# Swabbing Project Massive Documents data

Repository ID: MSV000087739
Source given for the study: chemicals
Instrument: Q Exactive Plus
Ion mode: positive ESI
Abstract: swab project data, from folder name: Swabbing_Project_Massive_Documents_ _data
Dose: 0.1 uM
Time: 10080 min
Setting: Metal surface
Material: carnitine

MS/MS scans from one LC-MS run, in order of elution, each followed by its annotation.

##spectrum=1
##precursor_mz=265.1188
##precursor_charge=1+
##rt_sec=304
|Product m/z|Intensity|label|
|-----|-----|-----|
|55.0550|23|C4H7+|
|67.0548|24|C5H7+|
|72.0450|34|C3H6NO+|
|79.0549|19|C6H7+|
|81.0704|36|C6H9+|
|85.0652|19|C5H9O+|
|91.0546|25|C7H7+|
|93.0703|34|C7H9+|
|95.0496|38|C6H7O+|
|95.0861|28|C7H11+|
|99.0446|33|C5H7O2+|
|100.0761|100|C5H10NO+|
|105.0704|28|C8H9+|
|107.0859|35|C8H11+|
|109.0651|27|C7H9O+|
|119.0857|26|C9H11+|
|121.0652|21|C8H9O+|
|121.1014|21||
|123.0807|20|C8H11O+|
|135.0806|45|C9H11O+|
|145.0648|27|C10H9O+|
|161.0964|18|C11H13O+|
|173.0597|21|C11H9O2+|
|187.1118|19||
|205.0861|25|C12H13O3+|
|205.1221|26||
|247.1324|44||
|247.1688|26||
Likely formula C13H16N2O4 ([M+H]+, ion C13H17N2O4+).

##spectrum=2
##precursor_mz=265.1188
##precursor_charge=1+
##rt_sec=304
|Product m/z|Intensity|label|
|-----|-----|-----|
|55.0550|22|C4H7+|
|67.0549|32|C5H7+|
|72.0450|36|C3H6NO+|
|79.0548|27|C6H7+|
|81.0704|44|C6H9+|
|85.0654|25|C5H9O+|
|91.0547|25|C7H7+|
|93.0704|40|C7H9+|
|95.0496|42|C6H7O+|
|95.0860|34|C7H11+|
|99.0445|40|C5H7O2+|
|100.0761|100|C5H10NO+|
|105.0702|30|C8H9+|
|107.0860|33|C8H11+|
|109.0651|36|C7H9O+|
|117.0700|21|C9H9+|
|119.0859|31|C9H11+|
|121.0649|24|C8H9O+|
|121.1013|23||
|123.0804|24|C8H11O+|
|135.0806|46|C9H11O+|
|137.0962|20|C9H13O+|
|145.0651|23|C10H9O+|
|173.0597|28|C11H9O2+|
|205.0855|26|C12H13O3+|
|205.1225|22||
|247.1329|44||
|247.1696|24||
Likely formula C13H16N2O4 ([M+H]+, ion C13H17N2O4+).

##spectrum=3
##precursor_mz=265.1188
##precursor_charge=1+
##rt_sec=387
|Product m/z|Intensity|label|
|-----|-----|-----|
|71.0862|20|C5H11+|
|121.0286|4||
|149.0234|100|C8H5O3+|
|177.0547|26|C10H9O3+|
Composition C13H17N2O4+; not identified further.

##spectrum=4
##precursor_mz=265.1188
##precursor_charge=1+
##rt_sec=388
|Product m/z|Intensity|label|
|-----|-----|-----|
|71.0862|20|C5H11+|
|121.0287|4||
|149.0234|100|C8H5O3+|
|177.0547|26|C10H9O3+|
Composition C13H17N2O4+; not identified further.

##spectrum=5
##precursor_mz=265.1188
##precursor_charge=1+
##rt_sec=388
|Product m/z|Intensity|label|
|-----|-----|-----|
|71.0862|20|C5H11+|
|121.0287|4||
|149.0234|100|C8H5O3+|
|177.0547|27|C10H9O3+|
Composition C13H17N2O4+; not identified further.
